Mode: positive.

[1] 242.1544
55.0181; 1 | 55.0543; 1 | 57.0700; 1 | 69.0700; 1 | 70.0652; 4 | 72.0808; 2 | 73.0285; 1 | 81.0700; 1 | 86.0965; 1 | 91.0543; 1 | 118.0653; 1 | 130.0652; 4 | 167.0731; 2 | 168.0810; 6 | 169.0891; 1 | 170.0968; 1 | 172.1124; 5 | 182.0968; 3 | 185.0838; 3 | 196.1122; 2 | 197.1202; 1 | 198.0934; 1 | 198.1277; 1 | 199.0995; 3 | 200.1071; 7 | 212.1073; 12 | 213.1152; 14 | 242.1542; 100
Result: Composition C16H20NO+; not identified further. tR 319 s.
Assigned peaks: 55.0181 = C3H3O+; 55.0543 = C4H7+; 57.0700 = C4H9+; 69.0700 = C5H9+; 70.0652 = C4H8N+; 72.0808 = C4H10N+; 81.0700 = C6H9+; 86.0965 = C5H12N+; 91.0543 = C7H7+; 118.0653 = C8H8N+; 130.0652 = C9H8N+; 167.0731 = C12H9N+•; 168.0810 = C12H10N+ loss of C4H10O; 170.0968 = C12H12N+ loss of C4H8O; 172.1124 = C12H14N+ loss of C4H6O; 182.0968 = C13H12N+ loss of C3H8O; 185.0838 = C12H11NO+•; 196.1122 = C14H14N+ loss of C2H6O; 198.1277 = C14H16N+ loss of C2H4O; 199.0995 = C13H13NO+•; 200.1071 = C13H14NO+ loss of C3H6; 212.1073 = C14H14NO+ loss of C2H6; 213.1152 = C14H15NO+•; 242.1542 = C16H20NO+ precursor

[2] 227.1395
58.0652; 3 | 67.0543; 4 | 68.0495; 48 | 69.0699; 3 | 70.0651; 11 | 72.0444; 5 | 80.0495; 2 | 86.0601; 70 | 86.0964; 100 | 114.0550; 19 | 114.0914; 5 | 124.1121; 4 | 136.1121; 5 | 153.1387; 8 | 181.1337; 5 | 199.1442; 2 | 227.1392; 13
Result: Level 3: C11H18N2O3 | [M+H]+ | cyclo(L-Leu-L-4-Hyp) or isomer | CC(C)CC1NC(=O)C2CC(O)CN2C1=O. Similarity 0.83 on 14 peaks. tR 318 s.
Assigned peaks: 58.0652 = C3H8N+; 67.0543 = C5H7+; 68.0495 = C4H6N+; 69.0699 = C5H9+; 70.0651 = C4H8N+; 72.0444 = C3H6NO+; 80.0495 = C5H6N+; 86.0601 = C4H8NO+; 86.0964 = C5H12N+; 114.0550 = C5H8NO2+; 114.0914 = C6H12NO+; 124.1121 = C8H14N+; 136.1121 = C9H14N+ loss of C2H5NO3; 153.1387 = C9H17N2+ loss of C2H2O3; 181.1337 = C10H17N2O+ loss of CH2O2; 199.1442 = C10H19N2O2+ loss of CO; 227.1392 = C11H19N2O3+ precursor

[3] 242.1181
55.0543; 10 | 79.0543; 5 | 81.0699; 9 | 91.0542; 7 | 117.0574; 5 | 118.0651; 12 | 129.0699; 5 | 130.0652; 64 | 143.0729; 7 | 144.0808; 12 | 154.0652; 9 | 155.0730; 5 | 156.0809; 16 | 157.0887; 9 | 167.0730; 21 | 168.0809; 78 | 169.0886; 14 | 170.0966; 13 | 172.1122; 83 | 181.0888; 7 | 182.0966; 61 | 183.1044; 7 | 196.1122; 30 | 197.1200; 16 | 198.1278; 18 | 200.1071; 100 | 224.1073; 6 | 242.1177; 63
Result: Composition C15H16NO2+; not identified further. tR 338 s.
Assigned peaks: 55.0543 = C4H7+; 79.0543 = C6H7+; 81.0699 = C6H9+; 91.0542 = C7H7+; 118.0651 = C8H8N+; 129.0699 = C10H9+; 130.0652 = C9H8N+; 144.0808 = C10H10N+ loss of C5H6O2; 154.0652 = C11H8N+ loss of C4H8O2; 156.0809 = C11H10N+ loss of C4H6O2; 167.0730 = C12H9N+•; 168.0809 = C12H10N+ loss of C3H6O2; 169.0886 = C12H11N+•; 170.0966 = C12H12N+ loss of C3H4O2; 172.1122 = C12H14N+ loss of C3H2O2; 182.0966 = C13H12N+ loss of C2H4O2; 196.1122 = C14H14N+ loss of CH2O2; 197.1200 = C14H15N+•; 198.1278 = C14H16N+ loss of CO2; 200.1071 = C13H14NO+ loss of C2H2O; 224.1073 = C15H14NO+ loss of H2O; 242.1177 = C15H16NO2+ precursor

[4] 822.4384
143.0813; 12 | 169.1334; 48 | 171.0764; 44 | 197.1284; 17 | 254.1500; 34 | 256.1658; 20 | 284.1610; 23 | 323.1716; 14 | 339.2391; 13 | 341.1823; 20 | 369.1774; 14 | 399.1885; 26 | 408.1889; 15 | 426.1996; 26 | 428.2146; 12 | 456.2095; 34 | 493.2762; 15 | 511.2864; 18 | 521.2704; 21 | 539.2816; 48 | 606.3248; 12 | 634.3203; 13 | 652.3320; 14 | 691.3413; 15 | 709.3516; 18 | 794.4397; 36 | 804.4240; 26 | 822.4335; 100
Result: Likely formula C37H59N9O12 ([M+H]+, ion C37H60N9O12+). tR 329 s.
Assigned peaks: 143.0813 = C6H11N2O2+; 169.1334 = C9H17N2O+; 171.0764 = C7H11N2O3+; 197.1284 = C10H17N2O2+; 254.1500 = C12H20N3O3+; 256.1658 = C12H22N3O3+; 709.3516 = C31H49N8O11+; 794.4397 = C36H60N9O11+ loss of CO; 804.4240 = C37H58N9O11+ loss of H2O; 822.4335 = C37H60N9O12+ precursor

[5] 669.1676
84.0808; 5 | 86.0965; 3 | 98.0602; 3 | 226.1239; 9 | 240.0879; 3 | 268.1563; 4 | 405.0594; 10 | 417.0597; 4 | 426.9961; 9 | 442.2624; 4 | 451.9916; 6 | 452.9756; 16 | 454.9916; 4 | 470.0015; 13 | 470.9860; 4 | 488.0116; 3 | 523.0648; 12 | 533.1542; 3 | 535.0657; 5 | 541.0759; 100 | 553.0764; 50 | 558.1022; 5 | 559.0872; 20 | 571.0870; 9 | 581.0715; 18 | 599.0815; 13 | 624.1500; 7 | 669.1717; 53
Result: Not annotated. tR 343 s.

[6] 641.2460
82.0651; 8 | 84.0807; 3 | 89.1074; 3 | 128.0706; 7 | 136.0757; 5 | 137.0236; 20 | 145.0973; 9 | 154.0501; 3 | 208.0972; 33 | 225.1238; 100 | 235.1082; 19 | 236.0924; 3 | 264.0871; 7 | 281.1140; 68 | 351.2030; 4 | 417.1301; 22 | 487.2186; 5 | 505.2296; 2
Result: Likely formula C31H36N4O11 ([M+H]+, ion C31H37N4O11+). tR 339 s.
Assigned peaks: 82.0651 = C5H8N+; 128.0706 = C6H10NO2+; 136.0757 = C8H10NO+; 137.0236 = C7H5O3+; 145.0973 = C6H13N2O2+; 208.0972 = C11H14NO3+; 225.1238 = C11H17N2O3+; 235.1082 = C12H15N2O3+; 264.0871 = C13H14NO5+; 281.1140 = C13H17N2O5+; 351.2030 = C17H27N4O4+; 417.1301 = C20H21N2O8+

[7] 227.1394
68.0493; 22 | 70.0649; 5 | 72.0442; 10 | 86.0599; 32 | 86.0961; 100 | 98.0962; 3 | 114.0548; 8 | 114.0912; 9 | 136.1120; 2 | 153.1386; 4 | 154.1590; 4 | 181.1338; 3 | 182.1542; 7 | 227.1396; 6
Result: Formula C11H18N2O3, ion [M+H]+. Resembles cyclo(L-Leu-L-4-Hyp) (C1C(O)CN2C(=O)C(CC(C)C)NC(=O)C12) but not peak for peak; possibly an isomer. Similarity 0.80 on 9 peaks. tR 322 s.
Assigned peaks: 68.0493 = C4H6N+; 86.0599 = C4H8NO+; 86.0961 = C5H12N+; 114.0548 = C5H8NO2+; 114.0912 = C6H12NO+; 136.1120 = C9H14N+ loss of C2H5NO3; 153.1386 = C9H17N2+ loss of C2H2O3; 181.1338 = C10H17N2O+ loss of CH2O2; 227.1396 = C11H19N2O3+ precursor

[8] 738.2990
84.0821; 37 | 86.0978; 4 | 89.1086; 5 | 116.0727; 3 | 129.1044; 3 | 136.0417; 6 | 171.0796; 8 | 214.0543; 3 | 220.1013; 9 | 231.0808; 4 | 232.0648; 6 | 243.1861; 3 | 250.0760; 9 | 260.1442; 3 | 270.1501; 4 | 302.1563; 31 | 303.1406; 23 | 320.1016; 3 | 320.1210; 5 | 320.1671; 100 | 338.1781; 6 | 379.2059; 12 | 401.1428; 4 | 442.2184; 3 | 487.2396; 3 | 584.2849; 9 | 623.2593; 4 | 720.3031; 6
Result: Unassigned. tR 344 s.

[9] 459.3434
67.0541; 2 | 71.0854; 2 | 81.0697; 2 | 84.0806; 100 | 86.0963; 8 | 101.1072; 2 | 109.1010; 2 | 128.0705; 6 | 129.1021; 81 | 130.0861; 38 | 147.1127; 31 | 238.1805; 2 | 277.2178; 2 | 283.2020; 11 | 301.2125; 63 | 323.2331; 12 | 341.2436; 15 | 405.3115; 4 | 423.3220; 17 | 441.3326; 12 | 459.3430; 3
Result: Likely formula C24H46N2O6 ([M+H]+, ion C24H47N2O6+). tR 322 s.
Assigned peaks: 84.0806 = C5H10N+; 86.0963 = C5H12N+; 128.0705 = C6H10NO2+; 129.1021 = C6H13N2O+; 130.0861 = C6H12NO2+; 147.1127 = C6H15N2O2+; 283.2020 = C15H27N2O3+; 301.2125 = C15H29N2O4+; 341.2436 = C18H33N2O4+; 423.3220 = C24H43N2O4+ loss of 2 H2O; 441.3326 = C24H45N2O5+ loss of H2O; 459.3430 = C24H47N2O6+ precursor

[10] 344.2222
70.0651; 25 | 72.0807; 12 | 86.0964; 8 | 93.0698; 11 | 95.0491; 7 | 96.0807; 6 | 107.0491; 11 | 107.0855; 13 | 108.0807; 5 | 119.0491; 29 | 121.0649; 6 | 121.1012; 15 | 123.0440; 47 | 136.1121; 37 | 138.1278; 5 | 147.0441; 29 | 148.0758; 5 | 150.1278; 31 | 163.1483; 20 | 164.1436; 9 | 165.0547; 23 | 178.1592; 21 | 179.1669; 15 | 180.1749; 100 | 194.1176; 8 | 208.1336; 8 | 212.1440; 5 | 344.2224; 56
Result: Likely formula C21H29NO3 ([M+H]+, ion C21H30NO3+). tR 320 s.
Assigned peaks: 70.0651 = C4H8N+; 72.0807 = C4H10N+; 86.0964 = C5H12N+; 93.0698 = C7H9+; 95.0491 = C6H7O+; 96.0807 = C6H10N+; 107.0491 = C7H7O+; 107.0855 = C8H11+; 108.0807 = C7H10N+; 119.0491 = C8H7O+; 121.0649 = C8H9O+; 121.1012 = C9H13+; 123.0440 = C7H7O2+; 136.1121 = C9H14N+; 138.1278 = C9H16N+; 147.0441 = C9H7O2+; 148.0758 = C9H10NO+; 150.1278 = C10H16N+; 163.1483 = C12H19+; 164.1436 = C11H18N+; 165.0547 = C9H9O3+; 178.1592 = C12H20N+; 180.1749 = C12H22N+; 194.1176 = C11H16NO2+; 208.1336 = C12H18NO2+; 212.1440 = C15H18N+; 344.2224 = C21H30NO3+ precursor

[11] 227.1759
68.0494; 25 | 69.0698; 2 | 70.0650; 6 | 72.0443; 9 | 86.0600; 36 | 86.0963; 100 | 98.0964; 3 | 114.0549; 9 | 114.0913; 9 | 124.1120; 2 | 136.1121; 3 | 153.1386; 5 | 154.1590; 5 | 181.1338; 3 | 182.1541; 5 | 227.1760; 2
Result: Composition C12H23N2O2+; not identified further. tR 340 s.
Assigned peaks: 68.0494 = C4H6N+; 70.0650 = C4H8N+; 72.0443 = C3H6NO+; 86.0600 = C4H8NO+; 86.0963 = C5H12N+; 114.0549 = C5H8NO2+; 114.0913 = C6H12NO+; 153.1386 = C9H17N2+ loss of C3H6O2; 154.1590 = C10H20N+ loss of C2H3NO2; 182.1541 = C11H20NO+ loss of CH3NO; 227.1760 = C12H23N2O2+ precursor

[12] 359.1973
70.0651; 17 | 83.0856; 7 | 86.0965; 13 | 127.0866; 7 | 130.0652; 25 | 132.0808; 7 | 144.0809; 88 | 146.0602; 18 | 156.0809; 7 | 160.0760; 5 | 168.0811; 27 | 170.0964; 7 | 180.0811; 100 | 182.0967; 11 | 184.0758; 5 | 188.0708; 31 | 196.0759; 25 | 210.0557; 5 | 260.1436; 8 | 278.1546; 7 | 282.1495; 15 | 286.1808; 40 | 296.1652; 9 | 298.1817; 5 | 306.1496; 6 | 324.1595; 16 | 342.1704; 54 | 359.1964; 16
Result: Likely formula C20H26N2O4 ([M+H]+, ion C20H27N2O4+). tR 329 s.
Assigned peaks: 70.0651 = C4H8N+; 83.0856 = C6H11+; 86.0965 = C5H12N+; 127.0866 = C6H11N2O+; 130.0652 = C9H8N+; 132.0808 = C9H10N+; 144.0809 = C10H10N+; 146.0602 = C9H8NO+; 156.0809 = C11H10N+; 160.0760 = C10H10NO+; 168.0811 = C12H10N+; 170.0964 = C12H12N+; 180.0811 = C13H10N+; 182.0967 = C13H12N+; 184.0758 = C12H10NO+; 188.0708 = C11H10NO2+; 196.0759 = C13H10NO+; 260.1436 = C19H18N+ loss of CH9NO4; 278.1546 = C19H20NO+ loss of CH7NO3; 282.1495 = C18H20NO2+ loss of C2H7NO2; 286.1808 = C18H24NO2+ loss of C2H3NO2; 296.1652 = C19H22NO2+ loss of CH5NO2; 306.1496 = C20H20NO2+ loss of 2 H2O + NH3; 324.1595 = C20H22NO3+ loss of H2O + NH3; 342.1704 = C20H24NO4+ loss of NH3; 359.1964 = C20H27N2O4+ precursor
Chance of each structure for C20H26N2O4 [M+H]+: O=C(O)CCCCCCCC1NC(C(=O)O)Cc2c1[nH]c1ccccc21 (in silico) (0.15); not listed (0.85)

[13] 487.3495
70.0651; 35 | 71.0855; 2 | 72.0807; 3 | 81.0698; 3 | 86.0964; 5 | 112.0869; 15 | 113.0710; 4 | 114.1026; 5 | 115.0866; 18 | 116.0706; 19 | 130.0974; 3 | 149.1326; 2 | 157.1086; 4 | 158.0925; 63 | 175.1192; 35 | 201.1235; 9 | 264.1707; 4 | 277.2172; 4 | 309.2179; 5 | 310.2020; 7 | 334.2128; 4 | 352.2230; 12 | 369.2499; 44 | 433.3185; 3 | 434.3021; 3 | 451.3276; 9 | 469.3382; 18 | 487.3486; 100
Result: Likely formula C24H46N4O6 ([M+H]+, ion C24H47N4O6+). Likely class: Carboxylic acids and derivatives. tR 323 s.
Assigned peaks: 70.0651 = C4H8N+; 72.0807 = C4H10N+; 81.0698 = C6H9+; 86.0964 = C5H12N+; 112.0869 = C5H10N3+; 113.0710 = C5H9N2O+; 114.1026 = C5H12N3+; 115.0866 = C5H11N2O+; 116.0706 = C5H10NO2+; 130.0974 = C5H12N3O+; 157.1086 = C6H13N4O+; 158.0925 = C6H12N3O2+; 175.1192 = C6H15N4O2+; 201.1235 = C9H17N2O3+; 264.1707 = C14H22N3O2+; 277.2172 = C18H29O2+; 309.2179 = C17H29N2O3+; 310.2020 = C17H28NO4+; 369.2499 = C18H33N4O4+; 433.3185 = C24H41N4O3+ loss of 3 H2O; 434.3021 = C24H40N3O4+ loss of 2 H2O + NH3; 451.3276 = C24H43N4O4+ loss of 2 H2O; 469.3382 = C24H45N4O5+ loss of H2O; 487.3486 = C24H47N4O6+ precursor

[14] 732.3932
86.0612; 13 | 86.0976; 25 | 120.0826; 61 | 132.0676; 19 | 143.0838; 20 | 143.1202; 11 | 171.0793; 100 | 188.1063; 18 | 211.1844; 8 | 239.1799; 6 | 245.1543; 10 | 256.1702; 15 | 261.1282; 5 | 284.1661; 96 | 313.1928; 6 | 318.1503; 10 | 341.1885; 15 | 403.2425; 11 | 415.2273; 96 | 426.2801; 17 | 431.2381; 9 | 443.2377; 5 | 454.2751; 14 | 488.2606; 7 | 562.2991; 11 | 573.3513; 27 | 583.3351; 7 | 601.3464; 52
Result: Unassigned. tR 319 s.

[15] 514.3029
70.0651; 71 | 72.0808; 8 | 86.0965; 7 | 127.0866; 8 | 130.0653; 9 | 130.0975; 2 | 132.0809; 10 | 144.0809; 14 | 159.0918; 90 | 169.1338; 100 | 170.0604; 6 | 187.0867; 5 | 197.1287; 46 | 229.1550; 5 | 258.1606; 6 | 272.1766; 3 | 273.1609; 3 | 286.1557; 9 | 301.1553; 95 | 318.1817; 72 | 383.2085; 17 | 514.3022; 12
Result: Likely formula C27H39N5O5 ([M+H]+, ion C27H40N5O5+). Likely class: Polypeptides. tR 324 s.
Assigned peaks: 70.0651 = C4H8N+; 72.0808 = C4H10N+; 86.0965 = C5H12N+; 127.0866 = C6H11N2O+; 130.0653 = C9H8N+; 132.0809 = C9H10N+; 144.0809 = C10H10N+; 159.0918 = C10H11N2+; 169.1338 = C9H17N2O+; 170.0604 = C11H8NO+; 187.0867 = C11H11N2O+; 197.1287 = C10H17N2O2+; 229.1550 = C11H21N2O3+; 258.1606 = C15H20N3O+; 286.1557 = C16H20N3O2+; 301.1553 = C17H21N2O3+; 318.1817 = C17H24N3O3+; 383.2085 = C21H27N4O3+; 514.3022 = C27H40N5O5+ precursor

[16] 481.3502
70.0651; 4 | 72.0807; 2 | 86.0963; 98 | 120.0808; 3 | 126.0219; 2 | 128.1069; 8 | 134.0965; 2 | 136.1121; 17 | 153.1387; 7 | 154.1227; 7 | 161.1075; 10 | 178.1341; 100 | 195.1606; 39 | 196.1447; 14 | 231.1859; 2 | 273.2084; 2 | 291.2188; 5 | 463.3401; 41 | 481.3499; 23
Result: Likely formula C24H44N6O4 ([M+H]+, ion C24H45N6O4+). tR 324 s.
Assigned peaks: 70.0651 = C4H8N+; 86.0963 = C5H12N+; 128.1069 = C7H14NO+; 136.1121 = C9H14N+; 153.1387 = C9H17N2+; 154.1227 = C9H16NO+; 161.1075 = C10H13N2+; 178.1341 = C10H16N3+; 195.1606 = C10H19N4+; 196.1447 = C10H18N3O+; 291.2188 = C16H27N4O+; 463.3401 = C24H43N6O3+ loss of H2O; 481.3499 = C24H45N6O4+ precursor

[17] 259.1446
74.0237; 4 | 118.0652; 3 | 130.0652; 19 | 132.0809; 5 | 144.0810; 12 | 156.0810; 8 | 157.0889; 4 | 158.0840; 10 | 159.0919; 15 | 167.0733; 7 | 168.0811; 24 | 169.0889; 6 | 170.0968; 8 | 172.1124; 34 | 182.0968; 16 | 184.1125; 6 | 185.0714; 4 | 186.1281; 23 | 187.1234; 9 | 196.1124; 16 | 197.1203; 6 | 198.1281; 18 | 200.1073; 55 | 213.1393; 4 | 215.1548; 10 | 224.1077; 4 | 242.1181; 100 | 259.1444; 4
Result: Composition C15H19N2O2+; not identified further. tR 338 s.
Assigned peaks: 74.0237 = C2H4NO2+; 130.0652 = C9H8N+; 132.0809 = C9H10N+; 144.0810 = C10H10N+; 156.0810 = C11H10N+; 158.0840 = C10H10N2+•; 159.0919 = C10H11N2+; 168.0811 = C12H10N+ loss of C3H9NO2; 170.0968 = C12H12N+ loss of C3H7NO2; 172.1124 = C12H14N+ loss of C3H5NO2; 182.0968 = C13H12N+ loss of C2H7NO2; 184.1125 = C13H14N+ loss of C2H5NO2; 185.0714 = C11H9N2O+ loss of C4H10O; 186.1281 = C13H16N+ loss of C2H3NO2; 187.1234 = C12H15N2+ loss of C3H4O2; 196.1124 = C14H14N+ loss of CH5NO2; 198.1281 = C14H16N+ loss of CH3NO2; 200.1073 = C13H14NO+ loss of C2H5NO; 215.1548 = C14H19N2+ loss of CO2; 242.1181 = C15H16NO2+ loss of NH3; 259.1444 = C15H19N2O2+ precursor

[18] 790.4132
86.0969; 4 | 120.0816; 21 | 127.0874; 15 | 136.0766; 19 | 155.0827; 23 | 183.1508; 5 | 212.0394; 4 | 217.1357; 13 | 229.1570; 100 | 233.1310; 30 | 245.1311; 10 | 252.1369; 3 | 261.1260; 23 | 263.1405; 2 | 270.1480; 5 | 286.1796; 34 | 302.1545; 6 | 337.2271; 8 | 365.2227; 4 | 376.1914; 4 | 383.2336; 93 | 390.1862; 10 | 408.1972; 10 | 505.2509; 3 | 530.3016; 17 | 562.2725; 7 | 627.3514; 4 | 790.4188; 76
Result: Unknown. tR 323 s.

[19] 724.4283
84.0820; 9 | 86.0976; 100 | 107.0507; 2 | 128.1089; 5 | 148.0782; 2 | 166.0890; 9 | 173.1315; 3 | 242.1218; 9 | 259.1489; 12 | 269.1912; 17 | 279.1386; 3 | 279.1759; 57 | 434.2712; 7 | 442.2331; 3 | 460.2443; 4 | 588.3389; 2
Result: No annotation. tR 334 s.

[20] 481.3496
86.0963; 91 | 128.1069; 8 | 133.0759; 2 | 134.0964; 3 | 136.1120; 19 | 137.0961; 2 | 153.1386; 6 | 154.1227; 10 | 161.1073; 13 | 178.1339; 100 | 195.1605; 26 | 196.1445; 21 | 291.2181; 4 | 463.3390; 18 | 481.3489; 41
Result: Likely formula C24H44N6O4 ([M+H]+, ion C24H45N6O4+). tR 330 s.
Assigned peaks: 86.0963 = C5H12N+; 128.1069 = C7H14NO+; 136.1120 = C9H14N+; 153.1386 = C9H17N2+; 154.1227 = C9H16NO+; 161.1073 = C10H13N2+; 178.1339 = C10H16N3+; 195.1605 = C10H19N4+; 196.1445 = C10H18N3O+; 463.3390 = C24H43N6O3+ loss of H2O; 481.3489 = C24H45N6O4+ precursor

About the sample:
Species: Burkholderia
Mass spectrometer: Orbitrap ID-X
This injection: medium: 2S4G; extract: butanol; method: Orbitrap ID-X LC-MS/MS
Dataset: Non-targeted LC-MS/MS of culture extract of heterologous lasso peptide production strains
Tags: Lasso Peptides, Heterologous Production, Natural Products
